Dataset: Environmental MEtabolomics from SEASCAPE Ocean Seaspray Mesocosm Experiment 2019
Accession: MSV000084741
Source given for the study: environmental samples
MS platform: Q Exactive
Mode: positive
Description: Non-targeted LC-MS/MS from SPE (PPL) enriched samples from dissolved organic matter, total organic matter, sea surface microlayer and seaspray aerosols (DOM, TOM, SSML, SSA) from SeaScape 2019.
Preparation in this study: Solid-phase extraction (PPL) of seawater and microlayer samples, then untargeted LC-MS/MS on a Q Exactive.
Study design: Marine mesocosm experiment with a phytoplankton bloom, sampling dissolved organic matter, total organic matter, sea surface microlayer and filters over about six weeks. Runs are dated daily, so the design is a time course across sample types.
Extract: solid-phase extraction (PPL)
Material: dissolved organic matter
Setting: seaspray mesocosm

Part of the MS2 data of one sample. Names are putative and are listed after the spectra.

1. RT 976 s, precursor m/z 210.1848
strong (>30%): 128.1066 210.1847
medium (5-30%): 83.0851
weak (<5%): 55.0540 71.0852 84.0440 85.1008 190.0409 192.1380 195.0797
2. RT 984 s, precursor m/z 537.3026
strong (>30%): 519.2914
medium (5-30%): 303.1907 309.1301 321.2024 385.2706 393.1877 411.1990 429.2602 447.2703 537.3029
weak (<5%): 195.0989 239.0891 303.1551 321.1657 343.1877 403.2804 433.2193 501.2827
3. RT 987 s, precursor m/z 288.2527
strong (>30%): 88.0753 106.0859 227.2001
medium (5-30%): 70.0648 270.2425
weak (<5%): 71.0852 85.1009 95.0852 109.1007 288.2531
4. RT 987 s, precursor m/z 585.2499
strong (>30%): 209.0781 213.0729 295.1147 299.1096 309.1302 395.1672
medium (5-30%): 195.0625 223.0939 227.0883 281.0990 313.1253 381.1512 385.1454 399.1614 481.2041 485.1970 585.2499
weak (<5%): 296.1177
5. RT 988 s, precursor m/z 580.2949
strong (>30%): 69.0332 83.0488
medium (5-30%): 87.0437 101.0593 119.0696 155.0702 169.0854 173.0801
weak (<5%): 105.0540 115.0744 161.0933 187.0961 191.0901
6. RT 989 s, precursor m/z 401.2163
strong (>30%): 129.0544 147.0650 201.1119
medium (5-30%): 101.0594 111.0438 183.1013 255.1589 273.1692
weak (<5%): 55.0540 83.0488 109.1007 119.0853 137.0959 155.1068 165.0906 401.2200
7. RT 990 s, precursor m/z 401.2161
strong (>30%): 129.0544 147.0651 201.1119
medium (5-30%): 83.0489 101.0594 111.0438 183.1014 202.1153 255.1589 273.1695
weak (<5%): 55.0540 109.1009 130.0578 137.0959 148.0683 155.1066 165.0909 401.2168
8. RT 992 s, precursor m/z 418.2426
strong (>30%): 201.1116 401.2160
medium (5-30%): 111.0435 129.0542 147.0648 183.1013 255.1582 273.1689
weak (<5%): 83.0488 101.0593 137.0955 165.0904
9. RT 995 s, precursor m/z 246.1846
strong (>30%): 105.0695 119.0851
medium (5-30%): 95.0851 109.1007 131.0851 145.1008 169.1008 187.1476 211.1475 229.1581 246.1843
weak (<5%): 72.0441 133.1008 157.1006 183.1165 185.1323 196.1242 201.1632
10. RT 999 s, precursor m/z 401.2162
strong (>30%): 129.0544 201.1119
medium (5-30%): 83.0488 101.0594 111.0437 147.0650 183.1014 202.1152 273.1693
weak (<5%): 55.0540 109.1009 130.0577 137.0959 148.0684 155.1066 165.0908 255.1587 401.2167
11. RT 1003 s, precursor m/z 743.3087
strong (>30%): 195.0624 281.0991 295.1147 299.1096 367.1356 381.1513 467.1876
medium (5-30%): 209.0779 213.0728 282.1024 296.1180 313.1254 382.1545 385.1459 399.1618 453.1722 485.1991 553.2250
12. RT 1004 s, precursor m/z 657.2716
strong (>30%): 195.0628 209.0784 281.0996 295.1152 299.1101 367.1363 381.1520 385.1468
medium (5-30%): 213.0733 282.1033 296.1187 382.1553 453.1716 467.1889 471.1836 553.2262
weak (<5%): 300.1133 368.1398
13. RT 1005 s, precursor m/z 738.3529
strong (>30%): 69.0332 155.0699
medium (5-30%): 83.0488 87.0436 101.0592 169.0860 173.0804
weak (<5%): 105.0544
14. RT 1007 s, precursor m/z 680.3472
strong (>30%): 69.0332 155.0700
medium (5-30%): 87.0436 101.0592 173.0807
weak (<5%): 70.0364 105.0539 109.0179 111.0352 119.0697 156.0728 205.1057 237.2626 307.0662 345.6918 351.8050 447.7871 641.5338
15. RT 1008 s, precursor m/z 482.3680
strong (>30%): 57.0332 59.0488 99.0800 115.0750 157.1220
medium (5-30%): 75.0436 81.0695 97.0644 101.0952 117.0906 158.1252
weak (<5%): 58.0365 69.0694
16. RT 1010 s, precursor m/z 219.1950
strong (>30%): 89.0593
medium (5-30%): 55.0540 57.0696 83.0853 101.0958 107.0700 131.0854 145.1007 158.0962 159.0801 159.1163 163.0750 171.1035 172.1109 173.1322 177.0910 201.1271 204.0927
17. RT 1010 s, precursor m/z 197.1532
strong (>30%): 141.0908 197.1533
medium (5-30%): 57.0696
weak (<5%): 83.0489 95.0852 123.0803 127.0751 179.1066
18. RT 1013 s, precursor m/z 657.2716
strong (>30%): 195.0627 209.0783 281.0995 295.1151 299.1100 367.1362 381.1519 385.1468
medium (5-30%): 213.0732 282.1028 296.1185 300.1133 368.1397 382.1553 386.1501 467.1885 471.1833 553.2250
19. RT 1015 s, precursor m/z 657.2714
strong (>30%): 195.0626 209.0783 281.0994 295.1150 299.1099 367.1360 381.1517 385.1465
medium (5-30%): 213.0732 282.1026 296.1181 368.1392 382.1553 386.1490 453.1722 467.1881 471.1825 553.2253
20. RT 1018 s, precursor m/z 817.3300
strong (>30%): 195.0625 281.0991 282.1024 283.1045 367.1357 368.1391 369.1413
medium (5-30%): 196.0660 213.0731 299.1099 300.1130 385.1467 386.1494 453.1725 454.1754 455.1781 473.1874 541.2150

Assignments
1 (210.1848): Composition C13H24NO+; not identified further. Estimated probability 1.00.
Fragment ions: 83.0851 C6H11+ | 128.1066 C7H14NO+ | 210.1847 C13H24NO+ (precursor)
2 (537.3026): C27H46NaO9+; most likely C27H46O9 as [M+Na]+. No structure assigned. Estimated probability 0.99.
Fragment ions: 309.1301 C14H22NaO6+ | 321.2024 C17H30NaO4+ | 385.2706 C23H38NaO3+ | 393.1877 C19H30NaO7+ | 429.2602 C24H38NaO5+ | 433.2193 C22H34NaO7+ | 447.2703 C24H40NaO6+ | 519.2914 C27H44NaO8+ | 537.3029 C27H46NaO9+ (precursor)
3 (288.2527): Putatively Lauryl diethanolamide (C16H33NO3, [M+H]+): CCCCCCCCCCCC(=O)N(CCO)CCO Chain isomers are possible. (Lipids and lipid-like molecules > Fatty Acyls).
Fragment ions: 70.0648 C4H8N+ | 71.0852 C5H11+ | 85.1009 C6H13+ | 88.0753 C4H10NO+ | 95.0852 C7H11+ | 106.0859 C4H12NO2+ | 109.1007 C8H13+ | 227.2001 C14H27O2+ | 270.2425 C16H32NO2+ | 288.2531 C16H34NO3+ (precursor)
4 (585.2499): C26H42NaO13+; most likely C26H42O13 as [M+Na]+. No structure assigned. Likely class: Carboxylic acids and derivatives.
Fragment ions: 195.0625 C8H12NaO4+ | 209.0781 C9H14NaO4+ | 213.0729 C8H14NaO5+ | 223.0939 C10H16NaO4+ | 227.0883 C9H16NaO5+ | 281.0990 C12H18NaO6+ | 295.1147 C13H20NaO6+ | 299.1096 C12H20NaO7+ | 309.1302 C14H22NaO6+ | 313.1253 C13H22NaO7+ | 381.1512 C17H26NaO8+ | 385.1454 C16H26NaO9+ | 395.1672 C18H28NaO8+ | 399.1614 C17H28NaO9+ | 485.1970 C21H34NaO11+ | 585.2499 C26H42NaO13+ (precursor)
5 (580.2949): C26H46NO13+; most likely C26H42O13 as [M+NH4]+. No structure assigned. Estimated probability 0.97.
Fragment ions: 69.0332 C4H5O+ | 83.0488 C5H7O+ | 87.0437 C4H7O2+ | 101.0593 C5H9O2+ | 105.0540 C4H9O3+ | 115.0744 C6H11O2+ | 119.0696 C5H11O3+ | 155.0702 C8H11O3+ | 169.0854 C9H13O3+ | 173.0801 C8H13O4+
6 (401.2163): Composition C20H33O8+; not identified further. Likely class: Carboxylic acids and derivatives.
Fragment ions: 83.0488 C5H7O+ | 101.0594 C5H9O2+ | 111.0438 C6H7O2+ | 129.0544 C6H9O3+ | 147.0650 C6H11O4+ | 183.1013 C10H15O3+ | 201.1119 C10H17O4+ | 255.1589 C14H23O4+ | 273.1692 C14H25O5+ | 401.2200 C20H33O8+ (precursor)
7 (401.2161): Composition C20H33O8+; not identified further. Likely class: Carboxylic acids and derivatives.
Fragment ions: 83.0489 C5H7O+ | 101.0594 C5H9O2+ | 111.0438 C6H7O2+ | 129.0544 C6H9O3+ | 147.0651 C6H11O4+ | 183.1014 C10H15O3+ | 201.1119 C10H17O4+ | 255.1589 C14H23O4+ | 273.1695 C14H25O5+ | 401.2168 C20H33O8+ (precursor)
8 (418.2426): Composition C20H36NO8+; not identified further.
Fragment ions: 101.0593 C5H9O2+ | 111.0435 C6H7O2+ | 129.0542 C6H9O3+ | 147.0648 C6H11O4+ | 183.1013 C10H15O3+ | 201.1116 C10H17O4+ | 255.1582 C14H23O4+ | 273.1689 C14H25O5+ | 401.2160 C20H33O8+
9 (246.1846): Composition C16H24NO+; not identified further.
Fragment ions: 72.0441 C3H6NO+ | 95.0851 C7H11+ | 105.0695 C8H9+ | 109.1007 C8H13+ | 119.0851 C9H11+ | 131.0851 C10H11+ | 145.1008 C11H13+ | 169.1008 C13H13+ | 187.1476 C14H19+ | 211.1475 C16H19+ | 229.1581 C16H21O+ | 246.1843 C16H24NO+ (precursor)
10 (401.2162): Composition C20H33O8+; not identified further. Likely class: Carboxylic acids and derivatives. Estimated probability 1.00.
Fragment ions: 83.0488 C5H7O+ | 101.0594 C5H9O2+ | 111.0437 C6H7O2+ | 129.0544 C6H9O3+ | 147.0650 C6H11O4+ | 183.1014 C10H15O3+ | 201.1119 C10H17O4+ | 255.1587 C14H23O4+ | 273.1693 C14H25O5+ | 401.2167 C20H33O8+ (precursor)
11 (743.3087): C33H52NaO17+; most likely C33H52O17 as [M+Na]+. No structure assigned. Likely class: Carboxylic acids and derivatives.
Possible structures for C33H52O17 [M+Na]+ (probability): COC(=O)CC(C)OC(=O)CC(C)OC(=O)CC(C)OC(=O)CC(C)OC(=O)CC(C)OC(=O)CC(C)OC(=O)CC(C)OC(=O)CC(C)O (in silico): 0.16 | not listed: 0.84
Fragment ions: 195.0624 C8H12NaO4+ | 209.0779 C9H14NaO4+ | 213.0728 C8H14NaO5+ | 281.0991 C12H18NaO6+ | 295.1147 C13H20NaO6+ | 299.1096 C12H20NaO7+ | 313.1254 C13H22NaO7+ | 367.1356 C16H24NaO8+ | 381.1513 C17H26NaO8+ | 385.1459 C16H26NaO9+ | 399.1618 C17H28NaO9+ | 453.1722 C20H30NaO10+ | 467.1876 C21H32NaO10+
12 (657.2716): C29H46NaO15+; most likely C29H46O15 as [M+Na]+. No structure assigned. Likely class: Carboxylic acids and derivatives. Estimated probability 0.99.
Possible structures for C29H46O15 [M+Na]+ (probability): COC(=O)CC(C)OC(=O)CC(C)OC(=O)CC(C)OC(=O)CC(C)OC(=O)CC(C)OC(=O)CC(C)OC(=O)CC(C)O (in silico): 0.18 | not listed: 0.82
Fragment ions: 195.0628 C8H12NaO4+ | 209.0784 C9H14NaO4+ | 213.0733 C8H14NaO5+ | 281.0996 C12H18NaO6+ | 295.1152 C13H20NaO6+ | 299.1101 C12H20NaO7+ | 367.1363 C16H24NaO8+ | 381.1520 C17H26NaO8+ | 385.1468 C16H26NaO9+ | 453.1716 C20H30NaO10+ | 553.2262 C27H37O12+
13 (738.3529): C33H56NO17+; most likely C33H52O17 as [M+NH4]+. No structure assigned. Likely class: Carboxylic acids and derivatives. Estimated probability 0.78.
Possible structures for C33H52O17 [M+NH4]+ (probability): COC(=O)CC(C)OC(=O)CC(C)OC(=O)CC(C)OC(=O)CC(C)OC(=O)CC(C)OC(=O)CC(C)OC(=O)CC(C)OC(=O)CC(C)O (in silico): 0.20 | not listed: 0.80
Fragment ions: 69.0332 C4H5O+ | 83.0488 C5H7O+ | 87.0436 C4H7O2+ | 101.0592 C5H9O2+ | 155.0699 C8H11O3+ | 169.0860 C9H13O3+ | 173.0804 C8H13O4+
14 (680.3472): C31H54NO15+; most likely C31H50O15 as [M+NH4]+. No structure assigned. Likely class: Carboxylic acids and derivatives.
Possible structures for C31H50O15 [M+NH4]+ (probability): CCOC(=O)CC(C)OC(=O)CC(C)OC(=O)CC(C)OC(=O)CC(C)OC(=O)CC(C)OC(=O)CC(C)OC(=O)CC(C)OC (in silico): 0.13 | CC(O)CC(=O)OC(C)CC(=O)OC(C)CC(=O)OC(C)CC(=O)OC(C)CC(=O)OC(C)CC(=O)OC(C)CC(=O)OC(C)C (in silico): 0.10 | not listed: 0.77
Fragment ions: 69.0332 C4H5O+ | 87.0436 C4H7O2+ | 101.0592 C5H9O2+ | 119.0697 C5H11O3+ | 155.0700 C8H11O3+ | 173.0807 C8H13O4+
15 (482.3680): C24H52NO8+; most likely C24H48O8 as [M+NH4]+. No structure assigned. Likely class: Organooxygen compounds.
Possible structures for C24H48O8 [M+NH4]+ (probability): C=CCOCC(C)OCC(C)OCC(C)OCC(C)OCC(C)OCC(C)OCC(C)O (in silico): 0.22 | not listed: 0.78
Fragment ions: 57.0332 C3H5O+ | 59.0488 C3H7O+ | 69.0694 C5H9+ | 75.0436 C3H7O2+ | 81.0695 C6H9+ | 97.0644 C6H9O+ | 99.0800 C6H11O+ | 101.0952 C6H13O+ | 115.0750 C6H11O2+ | 117.0906 C6H13O2+ | 157.1220 C9H17O2+
16 (219.1950): Composition C12H27O3+; not identified further. Estimated probability 0.93.
Possible structures for C12H26O3 [M+H]+ (probability): 1-[2-(2-butoxyethoxy)ethoxy]butane, CCCCOCCOCCOCCCC: 0.11 | not listed: 0.89
Fragment ions: 55.0540 C4H7+ | 57.0696 C4H9+ | 83.0853 C6H11+ | 101.0958 C6H13O+ | 107.0700 C4H11O3+
17 (197.1532): Composition C12H21O2+; not identified further. Estimated probability 1.00.
Fragment ions: 57.0696 C4H9+ | 141.0908 C8H13O2+ | 197.1533 C12H21O2+ (precursor)
18 (657.2716): C29H46NaO15+; most likely C29H46O15 as [M+Na]+. No structure assigned. Likely class: Carboxylic acids and derivatives.
Possible structures for C29H46O15 [M+Na]+ (probability): COC(=O)CC(C)OC(=O)CC(C)OC(=O)CC(C)OC(=O)CC(C)OC(=O)CC(C)OC(=O)CC(C)OC(=O)CC(C)O (in silico): 0.18 | not listed: 0.82
Fragment ions: 195.0627 C8H12NaO4+ | 209.0783 C9H14NaO4+ | 213.0732 C8H14NaO5+ | 281.0995 C12H18NaO6+ | 295.1151 C13H20NaO6+ | 299.1100 C12H20NaO7+ | 367.1362 C16H24NaO8+ | 381.1519 C17H26NaO8+ | 385.1468 C16H26NaO9+
19 (657.2714): C29H46NaO15+; most likely C29H46O15 as [M+Na]+. No structure assigned. Likely class: Carboxylic acids and derivatives.
Possible structures for C29H46O15 [M+Na]+ (probability): COC(=O)CC(C)OC(=O)CC(C)OC(=O)CC(C)OC(=O)CC(C)OC(=O)CC(C)OC(=O)CC(C)OC(=O)CC(C)O (in silico): 0.18 | not listed: 0.82
Fragment ions: 195.0626 C8H12NaO4+ | 209.0783 C9H14NaO4+ | 213.0732 C8H14NaO5+ | 281.0994 C12H18NaO6+ | 295.1150 C13H20NaO6+ | 299.1099 C12H20NaO7+ | 367.1360 C16H24NaO8+ | 381.1517 C17H26NaO8+ | 385.1465 C16H26NaO9+ | 453.1722 C20H30NaO10+ | 467.1881 C21H32NaO10+ | 471.1825 C20H32NaO11+
20 (817.3300): Not annotated.
